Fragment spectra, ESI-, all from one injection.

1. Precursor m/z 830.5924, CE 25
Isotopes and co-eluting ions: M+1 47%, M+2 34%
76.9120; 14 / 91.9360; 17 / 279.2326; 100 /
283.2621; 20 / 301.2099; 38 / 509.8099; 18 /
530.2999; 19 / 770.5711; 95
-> Main product ions: 770.5711 C43H81NO8P-, 279.2326 C18H31O2-. Ion C45H85NO10P-, likely [M+HCOO]- of C44H84NO8P; structure open. tR 0.4 min.

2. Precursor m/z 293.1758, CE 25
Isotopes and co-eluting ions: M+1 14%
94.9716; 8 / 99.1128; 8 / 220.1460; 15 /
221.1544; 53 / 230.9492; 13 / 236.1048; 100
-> Ion C17H25O4-, likely [M-H]- of C17H26O4; structure open. tR 0.8 min.
Ranked candidates for C17H26O4 [M-H]-: CC(C)(C)C1=CC(O)(CCC(=O)O)C=C(C(C)(C)C)C1=O, p=0.36 | CCOC(=O)C1=CC(O)(C(C)(C)C)C(=O)C(C(C)(C)C)=C1, p=0.04 | (3,5-ditert-butyl-4-hydroxyphenyl) 3-hydroxypropanoate, CC(C)(C)c1cc(OC(=O)CCO)cc(C(C)(C)C)c1O, p=0.04 | not listed, p=0.56

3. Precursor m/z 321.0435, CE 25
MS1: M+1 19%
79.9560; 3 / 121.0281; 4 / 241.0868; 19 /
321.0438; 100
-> Ion C15H13O6S-, likely [M-H]- of C15H14O6S; structure open. tR 1.0 min.
Ranked candidates for C15H14O6S [M-H]-: O=S(=O)(O)Oc1ccc(C2COc3cc(O)ccc3C2)cc1, p=0.44 | O=S(=O)(O)Oc1ccc2c(c1)OCC(c1ccc(O)cc1)C2 (in silico), p=0.03 | not listed, p=0.53

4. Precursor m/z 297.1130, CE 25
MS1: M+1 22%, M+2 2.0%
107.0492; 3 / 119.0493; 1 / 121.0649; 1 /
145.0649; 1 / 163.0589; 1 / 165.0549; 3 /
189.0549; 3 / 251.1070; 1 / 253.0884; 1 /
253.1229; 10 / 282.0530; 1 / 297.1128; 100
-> Losses: CO2 (carbon dioxide) to 253.1229. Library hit: Enterolactone; C18H18O4; [M-H]-; c1ccc(CC2C(=O)OCC2Cc2cccc(O)c2)cc1O. A positional isomer or stereoisomer could give the same spectrum. tR 1.1 min.

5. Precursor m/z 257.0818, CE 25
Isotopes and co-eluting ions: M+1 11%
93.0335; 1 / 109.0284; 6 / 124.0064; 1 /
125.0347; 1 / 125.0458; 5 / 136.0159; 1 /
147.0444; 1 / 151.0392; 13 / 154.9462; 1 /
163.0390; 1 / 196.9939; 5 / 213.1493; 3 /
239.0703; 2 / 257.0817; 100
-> Main product ions: 239.0703 C15H11O3-, 151.0392 C8H7O3-, 109.0284 C6H5O2-. Ion C15H13O4-, likely [M-H]- of C15H14O4; structure open. tR 1.1 min.

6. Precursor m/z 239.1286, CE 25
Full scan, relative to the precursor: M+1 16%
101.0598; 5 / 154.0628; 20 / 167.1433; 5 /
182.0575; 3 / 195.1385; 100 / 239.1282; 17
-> Fragment formulas: 195.1385 C12H19O2-, 167.1433 C11H19O-, 101.0598 C5H9O2-. Ion C13H19O4-, likely [M-H]- of C13H20O4; structure open. tR 1.2 min.
Ranked candidates for C13H20O4 [M-H]-: CC(C)CC(=O)C1=C(O)C(CC(C)C)OC1=O, p=0.07 | CC(C)(C)C(=O)C1(O)OC(=O)C=C1C(C)(C)C (in silico), p=0.07 | not listed, p=0.86

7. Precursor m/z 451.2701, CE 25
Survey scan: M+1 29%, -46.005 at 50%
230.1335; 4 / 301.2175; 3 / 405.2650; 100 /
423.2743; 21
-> Fragment formulas: 423.2743 C24H39O6-, 405.2650 C24H37O5-. Composition C25H39O7-; not identified further. tR 1.2 min.

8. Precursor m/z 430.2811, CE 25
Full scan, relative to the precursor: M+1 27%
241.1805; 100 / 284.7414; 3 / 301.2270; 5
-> Composition C22H40NO7-; not identified further. tR 1.3 min.

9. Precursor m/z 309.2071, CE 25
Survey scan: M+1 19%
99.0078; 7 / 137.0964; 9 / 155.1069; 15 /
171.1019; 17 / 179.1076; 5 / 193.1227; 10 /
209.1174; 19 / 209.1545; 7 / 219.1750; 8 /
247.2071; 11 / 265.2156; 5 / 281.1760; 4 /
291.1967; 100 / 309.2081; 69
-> Ion C18H29O4-, likely [M-H]- of C18H30O4; structure open. tR 1.3 min.

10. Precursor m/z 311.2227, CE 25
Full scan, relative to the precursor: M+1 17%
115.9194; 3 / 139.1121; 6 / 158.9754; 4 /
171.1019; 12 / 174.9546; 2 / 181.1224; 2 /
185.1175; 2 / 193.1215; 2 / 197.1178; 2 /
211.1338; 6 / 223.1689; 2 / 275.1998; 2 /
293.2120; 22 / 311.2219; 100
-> Composition C18H31O4-; not identified further. tR 1.3 min.

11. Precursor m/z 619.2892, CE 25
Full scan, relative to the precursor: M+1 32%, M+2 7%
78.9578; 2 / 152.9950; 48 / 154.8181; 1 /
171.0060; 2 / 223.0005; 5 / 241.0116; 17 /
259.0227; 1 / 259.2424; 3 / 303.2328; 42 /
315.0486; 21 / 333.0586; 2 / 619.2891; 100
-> Assigned ions: 315.0486 C9H16O10P-, 303.2328 C20H31O2-, 259.2424 C19H31-, 241.0116 C6H10O8P-, 223.0005 C6H8O7P-, 152.9950 C3H6O5P-. Lipid: LPI 20:4 (C29H49O12P, [M-H]-). tR 1.3 min.

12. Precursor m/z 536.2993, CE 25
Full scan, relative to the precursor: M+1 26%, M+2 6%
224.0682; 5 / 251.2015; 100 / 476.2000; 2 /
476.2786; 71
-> LPC 16:2, C24H46NO7P, [M+HCOO]-; lysophosphatidylcholine by its class-specific fragments. Double-bond position and branching are not determined. tR 1.4 min.

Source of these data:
Source: Mus musculus
Acquired on: Thermo Q Exactive Plus Orbitrap
Preparation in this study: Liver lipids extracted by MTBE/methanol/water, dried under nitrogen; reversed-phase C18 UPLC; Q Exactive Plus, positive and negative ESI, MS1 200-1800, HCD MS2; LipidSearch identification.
Sample metadata: time: 3 h NAC; genotype: wild type; material: liver; treatment: 24 h fasting then N-acetylcysteine; method: negative mode, reversed phase C18
Project: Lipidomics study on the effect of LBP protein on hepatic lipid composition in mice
